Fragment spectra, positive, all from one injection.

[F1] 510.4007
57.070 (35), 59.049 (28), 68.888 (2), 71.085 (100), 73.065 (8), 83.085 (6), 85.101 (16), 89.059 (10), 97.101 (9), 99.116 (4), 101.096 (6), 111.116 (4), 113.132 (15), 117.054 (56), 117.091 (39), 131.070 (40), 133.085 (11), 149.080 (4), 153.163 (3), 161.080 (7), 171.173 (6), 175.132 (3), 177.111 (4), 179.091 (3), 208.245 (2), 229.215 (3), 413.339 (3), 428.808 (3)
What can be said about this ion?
Likely formula C26H52O8 ([M+NH4]+, ion C26H56NO8+). Estimated probability 0.96. It comes off at 10.7 min.
Peaks: m/z 57.070 C4H9+; m/z 59.049 C3H7O+; m/z 71.085 C5H11+; m/z 73.065 C4H9O+; m/z 83.085 C6H11+; m/z 85.101 C6H13+; m/z 89.059 C4H9O2+; m/z 97.101 C7H13+; m/z 101.096 C6H13O+; m/z 113.132 C8H17+; m/z 117.054 C5H9O3+; m/z 117.091 C6H13O2+; m/z 131.070 C6H11O3+; m/z 133.085 C6H13O3+; m/z 161.080 C7H13O4+; m/z 171.173 C11H23O+; m/z 177.111 C8H17O4+

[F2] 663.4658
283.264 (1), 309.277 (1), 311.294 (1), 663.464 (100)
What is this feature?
The ion is C33H68NaO11+. Likely class: Organooxygen compounds. This ion alone may not settle the call. Estimated probability 0.92. It comes off at 11.5 min.
Peaks: m/z 309.277 C20H37O2+; m/z 311.294 C20H39O2+; m/z 663.464 C33H68NaO11+ (precursor)

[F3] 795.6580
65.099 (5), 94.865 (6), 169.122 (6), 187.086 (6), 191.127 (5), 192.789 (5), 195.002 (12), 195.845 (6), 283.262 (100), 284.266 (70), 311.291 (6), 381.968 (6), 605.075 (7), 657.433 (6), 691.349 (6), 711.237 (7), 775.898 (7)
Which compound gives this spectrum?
No confident match or formula. It comes off at 11.9 min.

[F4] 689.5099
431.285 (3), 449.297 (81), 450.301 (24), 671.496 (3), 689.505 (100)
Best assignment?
Likely formula C38H70N2O7 ([M+Na]+, ion C38H70N2NaO7+). Likely class: Carboxylic acids and derivatives. Estimated probability 0.97. It comes off at 12.7 min.
Peaks: m/z 449.297 C23H42N2NaO5+; m/z 689.505 C38H70N2NaO7+ (precursor)
Chance of each structure for C38H70N2O7 [M+Na]+: COC(=O)C(CO)NC(=O)CNC(=O)CC(CCCCCCCCCCCC(C)C)OC(=O)CCC=CCCCCCCCC(C)C, p=0.30; CCCCCC=CCCCCCCCC(=O)OC(CCCCCCCCC)CCCCCCCC(=O)NCC(=O)NC(CO)C(=O)O, p=0.12; CC(C)CCCCCCCC=CCCC(=O)OC(CCCCCCCCCCCC(C)C)CC(=O)NCCC(=O)NC(CO)C(=O)O (in silico), p=0.04; something else, p=0.54

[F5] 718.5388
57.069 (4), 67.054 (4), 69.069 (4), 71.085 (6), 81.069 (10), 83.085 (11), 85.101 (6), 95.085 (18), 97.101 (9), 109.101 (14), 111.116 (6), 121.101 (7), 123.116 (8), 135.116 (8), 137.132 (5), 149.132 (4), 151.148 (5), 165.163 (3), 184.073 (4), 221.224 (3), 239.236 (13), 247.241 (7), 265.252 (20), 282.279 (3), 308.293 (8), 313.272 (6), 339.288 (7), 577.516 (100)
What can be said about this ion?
Level 3: PE 34:1 | C39H76NO8P | [M+H]+. It comes off at 14.0 min.
Peaks: m/z 69.069 C5H9+; m/z 71.085 C5H11+; m/z 81.069 C6H9+; m/z 83.085 C6H11+; m/z 85.101 C6H13+; m/z 95.085 C7H11+; m/z 97.101 C7H13+; m/z 109.101 C8H13+; m/z 111.116 C8H15+; m/z 121.101 C9H13+; m/z 123.116 C9H15+; m/z 135.116 C10H15+; m/z 137.132 C10H17+; m/z 149.132 C11H17+; m/z 151.148 C11H19+; m/z 239.236 C16H31O+; m/z 247.241 C18H31+; m/z 265.252 C18H33O+; m/z 308.293 C20H38NO+; m/z 313.272 C19H37O3+; m/z 339.288 C21H39O3+; m/z 577.516 C37H69O4+

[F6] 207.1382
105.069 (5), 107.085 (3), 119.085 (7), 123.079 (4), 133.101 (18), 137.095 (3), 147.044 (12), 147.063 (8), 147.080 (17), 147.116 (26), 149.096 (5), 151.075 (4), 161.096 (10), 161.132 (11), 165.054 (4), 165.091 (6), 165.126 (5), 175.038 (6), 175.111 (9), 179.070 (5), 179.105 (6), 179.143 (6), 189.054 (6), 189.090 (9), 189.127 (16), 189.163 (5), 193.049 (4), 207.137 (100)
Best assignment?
The ion is C13H19O2+. Estimated probability 1.00. It comes off at 15.0 min.
Peaks: m/z 105.069 C8H9+; m/z 107.085 C8H11+; m/z 119.085 C9H11+; m/z 123.079 C8H11O+; m/z 133.101 C10H13+; m/z 137.095 C9H13O+; m/z 147.080 C10H11O+; m/z 147.116 C11H15+; m/z 149.096 C10H13O+; m/z 151.075 C9H11O2+; m/z 161.096 C11H13O+; m/z 161.132 C12H17+; m/z 165.091 C10H13O2+; m/z 165.126 C11H17O+; m/z 175.111 C12H15O+; m/z 179.105 C11H15O2+; m/z 179.143 C12H19O+; m/z 189.127 C13H17O+; m/z 207.137 C13H19O2+ (precursor)

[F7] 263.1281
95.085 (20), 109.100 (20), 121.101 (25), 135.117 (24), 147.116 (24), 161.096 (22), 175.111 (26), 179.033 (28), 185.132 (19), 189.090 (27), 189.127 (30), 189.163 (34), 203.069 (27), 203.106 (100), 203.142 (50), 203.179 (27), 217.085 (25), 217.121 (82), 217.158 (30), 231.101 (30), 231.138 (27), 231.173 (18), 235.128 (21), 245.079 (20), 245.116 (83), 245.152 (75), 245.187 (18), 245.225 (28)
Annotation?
Unassigned. It comes off at 15.6 min.

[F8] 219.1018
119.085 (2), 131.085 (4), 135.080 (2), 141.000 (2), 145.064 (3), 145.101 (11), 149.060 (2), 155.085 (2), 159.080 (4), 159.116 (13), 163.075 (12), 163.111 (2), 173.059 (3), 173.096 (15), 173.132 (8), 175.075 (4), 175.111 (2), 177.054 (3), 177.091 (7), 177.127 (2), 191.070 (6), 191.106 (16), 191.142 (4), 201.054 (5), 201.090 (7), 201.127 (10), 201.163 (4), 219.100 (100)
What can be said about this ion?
The ion is C13H15O3+. Estimated probability 1.00. It comes off at 15.7 min.
Peaks: m/z 119.085 C9H11+; m/z 131.085 C10H11+; m/z 135.080 C9H11O+; m/z 145.064 C10H9O+; m/z 145.101 C11H13+; m/z 149.060 C9H9O2+; m/z 155.085 C12H11+; m/z 159.080 C11H11O+; m/z 163.075 C10H11O2+; m/z 163.111 C11H15O+; m/z 173.059 C11H9O2+; m/z 173.096 C12H13O+; m/z 175.075 C11H11O2+; m/z 175.111 C12H15O+; m/z 177.054 C10H9O3+; m/z 177.091 C11H13O2+; m/z 191.070 C11H11O3+; m/z 191.106 C12H15O2+; m/z 201.090 C13H13O2+; m/z 219.100 C13H15O3+ (precursor)

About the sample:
Source given for the study: environmental samples
Acquired on: LTQ Orbitrap Elite
Sample: material: seawater or river water; latitude and longitude as deposited: 32.55 N, 117.08 W; method: LC-MS/MS positive mode, LTQ Orbitrap Elite; extract: PPL solid-phase extraction; setting: river water (Tijuana River); site: Tijuana River
Study: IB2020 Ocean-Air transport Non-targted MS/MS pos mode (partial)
